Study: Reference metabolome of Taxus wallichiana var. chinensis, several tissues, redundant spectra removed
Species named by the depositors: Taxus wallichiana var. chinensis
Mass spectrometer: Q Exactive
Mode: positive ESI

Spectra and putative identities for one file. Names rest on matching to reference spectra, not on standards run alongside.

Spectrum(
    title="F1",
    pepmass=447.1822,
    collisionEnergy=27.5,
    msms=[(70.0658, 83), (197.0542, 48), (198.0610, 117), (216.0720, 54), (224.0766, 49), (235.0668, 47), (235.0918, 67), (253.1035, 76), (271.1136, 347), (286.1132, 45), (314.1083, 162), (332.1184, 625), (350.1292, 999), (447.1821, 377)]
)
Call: No confident match or formula.

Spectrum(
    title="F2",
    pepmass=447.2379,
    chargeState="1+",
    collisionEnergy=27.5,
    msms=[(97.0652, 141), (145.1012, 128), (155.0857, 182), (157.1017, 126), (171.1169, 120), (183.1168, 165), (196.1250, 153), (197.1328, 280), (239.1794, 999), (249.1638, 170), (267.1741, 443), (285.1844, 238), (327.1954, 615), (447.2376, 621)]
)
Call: The ion is C25H35O7+.
Fragment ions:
- 447.2376: precursor
- 327.1954: C21H27O3+ (C4H8O4 lost)
- 285.1844: C19H25O2+ (C6H10O5 lost)
- 267.1741: C19H23O+ (C6H12O6 lost)
- 249.1638: C19H21+ (C6H14O7 lost)
- 239.1794: C18H23+
- 197.1328: C15H17+
- 196.1250: C15H16+•
- 183.1168: C14H15+
- 171.1169: C13H15+
- 157.1017: C12H13+
- 155.0857: C12H11+
- 145.1012: C11H13+
- 97.0652: C6H9O+
Possible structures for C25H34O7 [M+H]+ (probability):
- CC(=O)OC1CCC2(C)C(=CCC3C4CC(OC(C)=O)C(=O)C4(C)CC(OC(C)=O)C32)C1, p=7%
- CC(=O)OC1CCC2(C)C(=CC(OC(C)=O)C3C4CC(OC(C)=O)C(=O)C4(C)CCC32)C1, p=4%
- CC(=O)OC1CCC2(C)C(=CC(OC(C)=O)C3C4CCC(=O)C4(C)CC(OC(C)=O)C32)C1, p=4%
- CC(=O)OC1CC2=CC(OC(C)=O)C3C4CCC(=O)C4(C)CCC3C2(C)C(OC(C)=O)C1, p=4%
- CC(=O)OC1CCC2(C)C(=CC(=O)C3C2CCC2(C)C3CC(OC(C)=O)C2OC(C)=O)C1, p=3%
- none of these, p=78%

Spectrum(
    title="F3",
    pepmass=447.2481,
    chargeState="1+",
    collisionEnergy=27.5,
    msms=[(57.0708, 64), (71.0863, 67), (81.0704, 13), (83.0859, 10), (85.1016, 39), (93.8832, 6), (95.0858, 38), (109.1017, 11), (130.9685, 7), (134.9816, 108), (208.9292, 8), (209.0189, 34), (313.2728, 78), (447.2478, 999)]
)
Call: C20H41NaO7P+; most likely C20H41O7P as [M+Na]+. No structure assigned.
Fragment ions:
- 447.2478: precursor
- 209.0189: C4H11NaO6P+
- 134.9816: CH5NaO4P+
- 109.1017: C8H13+
- 95.0858: C7H11+
- 85.1016: C6H13+
- 83.0859: C6H11+
- 81.0704: C6H9+
- 71.0863: C5H11+
- 57.0708: C4H9+
Possible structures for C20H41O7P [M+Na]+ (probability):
- CCCCCCCCCCCCCCCC(=O)OCC(O)COP(=O)(O)OC, p=51%
- CCCCCCCCCCCCCCCC(=O)OC(CO)COP(=O)(O)OC (in silico), p=5%
- none of these, p=44%

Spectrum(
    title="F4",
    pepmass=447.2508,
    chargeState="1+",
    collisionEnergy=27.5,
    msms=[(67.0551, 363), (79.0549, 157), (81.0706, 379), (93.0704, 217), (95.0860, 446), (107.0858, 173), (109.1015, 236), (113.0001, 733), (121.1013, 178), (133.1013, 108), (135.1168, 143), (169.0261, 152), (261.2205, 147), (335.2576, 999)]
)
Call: C22H40O7P+; most likely C22H39O7P as [M+H]+. No structure assigned.
Fragment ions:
- 335.2576: C21H35O3+ (CH5O4P lost)
- 261.2205: C18H29O+ (C4H11O6P lost)
- 169.0261: C4H10O5P+
- 135.1168: C10H15+
- 133.1013: C10H13+
- 121.1013: C9H13+
- 113.0001: CH6O4P+
- 109.1015: C8H13+
- 107.0858: C8H11+
- 95.0860: C7H11+
- 93.0704: C7H9+
- 81.0706: C6H9+
- 79.0549: C6H7+
- 67.0551: C5H7+
Possible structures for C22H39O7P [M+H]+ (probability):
- CCC=CCC=CCC=CCCCCCCCC(=O)OCC(O)COP(=O)(O)OC (in silico), p=11%
- CCC=CCC=CCC=CCCCCCCCC(=O)OC(CO)COP(=O)(O)OC (in silico), p=4%
- none of these, p=85%

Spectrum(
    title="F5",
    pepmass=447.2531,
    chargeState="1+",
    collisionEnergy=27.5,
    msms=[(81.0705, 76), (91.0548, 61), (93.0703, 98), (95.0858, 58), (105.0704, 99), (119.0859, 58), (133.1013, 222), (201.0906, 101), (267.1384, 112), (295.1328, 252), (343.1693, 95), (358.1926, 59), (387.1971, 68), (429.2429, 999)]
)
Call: Best ion formula, uncertain: C29H35O4+.
Fragment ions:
- 429.2429: C29H33O3+ (H2O lost)
- 343.1693: C24H23O2+ (C5H12O2 lost)
- 295.1328: C19H19O3+ (C10H16O lost)
- 267.1384: C18H19O2+ (C11H16O2 lost)
- 201.0906: C13H13O2+
- 133.1013: C10H13+
- 119.0859: C9H11+
- 105.0704: C8H9+
- 95.0858: C7H11+
- 93.0703: C7H9+
- 91.0548: C7H7+
- 81.0705: C6H9+

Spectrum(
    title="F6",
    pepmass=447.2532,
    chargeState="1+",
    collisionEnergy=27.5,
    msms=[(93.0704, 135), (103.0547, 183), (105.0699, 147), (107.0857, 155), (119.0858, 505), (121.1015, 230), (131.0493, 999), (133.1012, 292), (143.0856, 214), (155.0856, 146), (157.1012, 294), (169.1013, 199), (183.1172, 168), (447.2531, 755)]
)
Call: The ion is C29H35O4+.
Fragment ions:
- 447.2531: precursor
- 183.1172: C14H15+
- 169.1013: C13H13+
- 157.1012: C12H13+
- 155.0856: C12H11+
- 143.0856: C11H11+
- 133.1012: C10H13+
- 131.0493: C9H7O+
- 121.1015: C9H13+
- 119.0858: C9H11+
- 107.0857: C8H11+
- 105.0699: C8H9+
- 103.0547: C8H7+
- 93.0704: C7H9+

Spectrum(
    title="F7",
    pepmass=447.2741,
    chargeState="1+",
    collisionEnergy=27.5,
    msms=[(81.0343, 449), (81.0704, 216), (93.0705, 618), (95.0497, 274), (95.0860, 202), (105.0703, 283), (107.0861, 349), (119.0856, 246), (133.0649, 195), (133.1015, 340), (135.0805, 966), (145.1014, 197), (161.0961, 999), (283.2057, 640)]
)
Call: The ion is C26H39O6+.
Fragment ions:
- 283.2057: C20H27O+ (C6H12O5 lost)
- 161.0961: C11H13O+
- 145.1014: C11H13+
- 135.0805: C9H11O+
- 133.1015: C10H13+
- 133.0649: C9H9O+
- 119.0856: C9H11+
- 107.0861: C8H11+
- 105.0703: C8H9+
- 95.0860: C7H11+
- 95.0497: C6H7O+
- 93.0705: C7H9+
- 81.0704: C6H9+
- 81.0343: C5H5O+

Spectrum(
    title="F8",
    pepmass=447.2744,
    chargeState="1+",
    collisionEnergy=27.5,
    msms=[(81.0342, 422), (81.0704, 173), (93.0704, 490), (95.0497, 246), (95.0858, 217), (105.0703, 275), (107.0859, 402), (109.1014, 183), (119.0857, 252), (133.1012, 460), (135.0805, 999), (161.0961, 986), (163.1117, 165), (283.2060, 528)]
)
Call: The ion is C26H39O6+.
Fragment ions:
- 283.2060: C20H27O+ (C6H12O5 lost)
- 163.1117: C11H15O+
- 161.0961: C11H13O+
- 135.0805: C9H11O+
- 133.1012: C10H13+
- 119.0857: C9H11+
- 109.1014: C8H13+
- 107.0859: C8H11+
- 105.0703: C8H9+
- 95.0858: C7H11+
- 95.0497: C6H7O+
- 93.0704: C7H9+
- 81.0704: C6H9+
- 81.0342: C5H5O+

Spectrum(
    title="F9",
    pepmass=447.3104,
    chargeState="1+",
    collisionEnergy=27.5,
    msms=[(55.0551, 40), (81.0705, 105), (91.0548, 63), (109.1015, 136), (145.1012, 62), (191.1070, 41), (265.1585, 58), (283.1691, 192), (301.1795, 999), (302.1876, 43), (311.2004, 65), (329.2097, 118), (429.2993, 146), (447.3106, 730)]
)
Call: The ion is C27H43O5+.
Fragment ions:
- 447.3106: precursor
- 429.2993: C27H41O4+ (H2O lost)
- 301.1795: C19H25O3+ (C8H18O2 lost)
- 191.1070: C12H15O2+
- 145.1012: C11H13+
- 109.1015: C8H13+
- 91.0548: C7H7+
- 81.0705: C6H9+
- 55.0551: C4H7+

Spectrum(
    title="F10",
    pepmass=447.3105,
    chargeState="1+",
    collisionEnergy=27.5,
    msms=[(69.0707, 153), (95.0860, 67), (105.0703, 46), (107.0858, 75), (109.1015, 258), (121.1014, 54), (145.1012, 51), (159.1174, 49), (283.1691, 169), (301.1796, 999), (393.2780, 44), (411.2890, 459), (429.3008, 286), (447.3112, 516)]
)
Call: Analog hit: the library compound | CC(C)C(C)CC(O)C(C)(O)C1CCC2(O)C3=CC(=O)C4CC(O)C(O)CC4(C)C3CCC12C | [M+H-H2O]+ | delta -14.0157 | -CH2. 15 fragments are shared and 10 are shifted. Ion formula C27H43O5+. The scaffold is a hypothesis.
Fragment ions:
- 447.3112: precursor
- 429.3008: C27H41O4+ (H2O lost)
- 411.2890: C27H39O3+ (2 H2O lost)
- 393.2780: C27H37O2+ (3 H2O lost)
- 301.1796: C19H25O3+ (C8H18O2 lost)
- 159.1174: C12H15+
- 145.1012: C11H13+
- 121.1014: C9H13+
- 109.1015: C8H13+
- 107.0858: C8H11+
- 95.0860: C7H11+
- 69.0707: C5H9+

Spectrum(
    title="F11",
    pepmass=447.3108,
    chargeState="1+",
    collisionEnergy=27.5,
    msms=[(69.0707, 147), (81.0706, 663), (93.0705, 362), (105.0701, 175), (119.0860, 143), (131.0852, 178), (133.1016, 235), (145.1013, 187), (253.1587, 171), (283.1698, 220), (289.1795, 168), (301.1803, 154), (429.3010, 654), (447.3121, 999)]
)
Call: The ion is C27H43O5+.
Fragment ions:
- 447.3121: precursor
- 429.3010: C27H41O4+ (H2O lost)
- 301.1803: C19H25O3+ (C8H18O2 lost)
- 289.1795: C18H25O3+ (C9H18O2 lost)
- 145.1013: C11H13+
- 133.1016: C10H13+
- 131.0852: C10H11+
- 119.0860: C9H11+
- 105.0701: C8H9+
- 93.0705: C7H9+
- 81.0706: C6H9+
- 69.0707: C5H9+
Possible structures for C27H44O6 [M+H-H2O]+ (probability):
- Ecdysone, CC(C(O)CCC(C)(C)O)C1CCC2(O)C3=CC(=O)C4CC(O)C(O)CC4(C)C3CCC12C, p=14%
- none of these, p=86%

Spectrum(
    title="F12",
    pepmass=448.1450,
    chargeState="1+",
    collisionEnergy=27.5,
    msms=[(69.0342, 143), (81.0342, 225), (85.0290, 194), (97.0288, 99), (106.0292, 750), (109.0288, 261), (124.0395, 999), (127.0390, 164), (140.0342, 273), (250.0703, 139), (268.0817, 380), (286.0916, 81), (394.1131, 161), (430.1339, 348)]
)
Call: The ion is C18H26NO12+.
Fragment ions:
- 430.1339: C18H24NO11+ (H2O lost)
- 394.1131: C18H20NO9+ (3 H2O lost)
- 286.0916: C12H16NO7+ (C6H10O5 lost)
- 268.0817: C12H14NO6+ (C6H12O6 lost)
- 250.0703: C12H12NO5+ (C6H14O7 lost)
- 140.0342: C6H6NO3+
- 127.0390: C6H7O3+
- 124.0395: C6H6NO2+
- 109.0288: C6H5O2+
- 106.0292: C6H4NO+
- 97.0288: C5H5O2+
- 85.0290: C4H5O2+
- 81.0342: C5H5O+
- 69.0342: C4H5O+

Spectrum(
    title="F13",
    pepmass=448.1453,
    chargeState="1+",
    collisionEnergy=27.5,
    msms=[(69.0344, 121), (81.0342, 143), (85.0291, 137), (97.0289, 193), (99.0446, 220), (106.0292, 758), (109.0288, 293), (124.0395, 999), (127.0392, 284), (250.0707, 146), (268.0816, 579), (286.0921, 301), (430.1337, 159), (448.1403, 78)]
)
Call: The ion is C18H26NO12+.
Fragment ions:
- 448.1403: precursor
- 430.1337: C18H24NO11+ (H2O lost)
- 286.0921: C12H16NO7+ (C6H10O5 lost)
- 268.0816: C12H14NO6+ (C6H12O6 lost)
- 250.0707: C12H12NO5+ (C6H14O7 lost)
- 127.0392: C6H7O3+
- 124.0395: C6H6NO2+
- 109.0288: C6H5O2+
- 106.0292: C6H4NO+
- 99.0446: C5H7O2+
- 97.0289: C5H5O2+
- 85.0291: C4H5O2+
- 81.0342: C5H5O+
- 69.0344: C4H5O+

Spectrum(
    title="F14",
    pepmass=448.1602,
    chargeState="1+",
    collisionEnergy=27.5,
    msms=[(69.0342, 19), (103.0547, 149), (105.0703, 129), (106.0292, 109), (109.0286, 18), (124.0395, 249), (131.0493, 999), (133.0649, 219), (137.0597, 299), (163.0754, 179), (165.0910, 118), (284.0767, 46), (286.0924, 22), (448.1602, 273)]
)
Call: Best ion formula, uncertain: C22H26NO9+.
Fragment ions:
- 448.1602: precursor
- 284.0767: C12H14NO7+ (C10H12O2 lost)
- 165.0910: C10H13O2+
- 163.0754: C10H11O2+
- 137.0597: C8H9O2+
- 133.0649: C9H9O+
- 131.0493: C9H7O+
- 105.0703: C8H9+
- 103.0547: C8H7+

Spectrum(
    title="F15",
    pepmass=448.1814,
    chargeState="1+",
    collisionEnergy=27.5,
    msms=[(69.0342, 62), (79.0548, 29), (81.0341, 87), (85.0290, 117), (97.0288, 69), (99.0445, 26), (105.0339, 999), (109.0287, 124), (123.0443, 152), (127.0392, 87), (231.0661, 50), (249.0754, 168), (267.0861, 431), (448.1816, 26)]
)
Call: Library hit: 1,5-anhydro-2-O-(6-O-benzoyl-alpha-L-galactopyranosyl)-D-glucitol; C19H26O11; [M+NH4]+; O=C(OCC1OC(OC2COC(CO)C(O)C2O)C(O)C(O)C1O)c1ccccc1. No standard was run, so an isomer is possible.
Fragment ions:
- 448.1816: precursor
- 267.0861: C13H15O6+ (C6H15NO5 lost)
- 127.0392: C6H7O3+
- 123.0443: C7H7O2+
- 109.0287: C6H5O2+
- 105.0339: C7H5O+
- 99.0445: C5H7O2+
- 97.0288: C5H5O2+
- 85.0290: C4H5O2+
- 81.0341: C5H5O+
- 79.0548: C6H7+
- 69.0342: C4H5O+

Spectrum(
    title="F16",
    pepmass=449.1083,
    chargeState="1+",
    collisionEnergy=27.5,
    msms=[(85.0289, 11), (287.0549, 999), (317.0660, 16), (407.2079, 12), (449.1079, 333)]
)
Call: The ion is C21H21O11+.
Fragment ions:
- 449.1079: precursor
- 287.0549: C15H11O6+ (C6H10O5 lost)

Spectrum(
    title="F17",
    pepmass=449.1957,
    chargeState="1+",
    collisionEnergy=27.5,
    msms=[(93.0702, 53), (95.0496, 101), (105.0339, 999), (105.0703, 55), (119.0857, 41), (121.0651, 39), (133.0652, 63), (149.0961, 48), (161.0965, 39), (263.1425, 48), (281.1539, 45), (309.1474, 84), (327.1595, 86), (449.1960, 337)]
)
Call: The ion is C27H29O6+.
Fragment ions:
- 449.1960: precursor
- 327.1595: C20H23O4+ (C7H6O2 lost)
- 281.1539: C19H21O2+ (C8H8O4 lost)
- 263.1425: C19H19O+ (C8H10O5 lost)
- 149.0961: C10H13O+
- 133.0652: C9H9O+
- 119.0857: C9H11+
- 105.0703: C8H9+
- 105.0339: C7H5O+
- 95.0496: C6H7O+
- 93.0702: C7H9+

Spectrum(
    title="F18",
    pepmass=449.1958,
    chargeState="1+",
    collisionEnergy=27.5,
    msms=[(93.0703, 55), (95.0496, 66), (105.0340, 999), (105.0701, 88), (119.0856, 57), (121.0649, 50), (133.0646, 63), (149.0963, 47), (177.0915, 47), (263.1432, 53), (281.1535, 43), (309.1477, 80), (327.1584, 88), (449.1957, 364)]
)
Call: The ion is C27H29O6+.
Fragment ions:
- 449.1957: precursor
- 281.1535: C19H21O2+ (C8H8O4 lost)
- 263.1432: C19H19O+ (C8H10O5 lost)
- 177.0915: C11H13O2+
- 149.0963: C10H13O+
- 133.0646: C9H9O+
- 121.0649: C8H9O+
- 119.0856: C9H11+
- 105.0701: C8H9+
- 105.0340: C7H5O+
- 95.0496: C6H7O+
- 93.0703: C7H9+

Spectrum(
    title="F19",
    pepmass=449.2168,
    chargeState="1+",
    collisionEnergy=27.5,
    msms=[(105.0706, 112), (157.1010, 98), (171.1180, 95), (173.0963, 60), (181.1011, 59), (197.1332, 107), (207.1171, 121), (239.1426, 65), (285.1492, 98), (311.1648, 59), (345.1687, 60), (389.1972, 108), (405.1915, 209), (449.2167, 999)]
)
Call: The ion is C24H33O8+.
Fragment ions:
- 449.2167: precursor
- 405.1915: C22H29O7+ (C2H4O lost)
- 389.1972: C22H29O6+ (C2H4O2 lost)
- 311.1648: C20H23O3+ (C4H10O5 lost)
- 285.1492: C18H21O3+ (C6H12O5 lost)
- 239.1426: C17H19O+
- 207.1171: C16H15+
- 197.1332: C15H17+
- 181.1011: C14H13+
- 173.0963: C12H13O+
- 157.1010: C12H13+
- 105.0706: C8H9+

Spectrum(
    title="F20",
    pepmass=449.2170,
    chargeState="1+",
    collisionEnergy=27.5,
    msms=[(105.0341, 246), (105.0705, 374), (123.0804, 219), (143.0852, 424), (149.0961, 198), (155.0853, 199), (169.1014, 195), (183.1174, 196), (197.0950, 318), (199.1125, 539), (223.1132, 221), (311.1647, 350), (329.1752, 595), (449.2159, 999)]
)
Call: The ion is C24H33O8+.
Fragment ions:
- 449.2159: precursor
- 329.1752: C20H25O4+ (C4H8O4 lost)
- 311.1647: C20H23O3+ (C4H10O5 lost)
- 199.1125: C14H15O+
- 183.1174: C14H15+
- 169.1014: C13H13+
- 155.0853: C12H11+
- 149.0961: C10H13O+
- 143.0852: C11H11+
- 123.0804: C8H11O+
- 105.0705: C8H9+
- 105.0341: C7H5O+
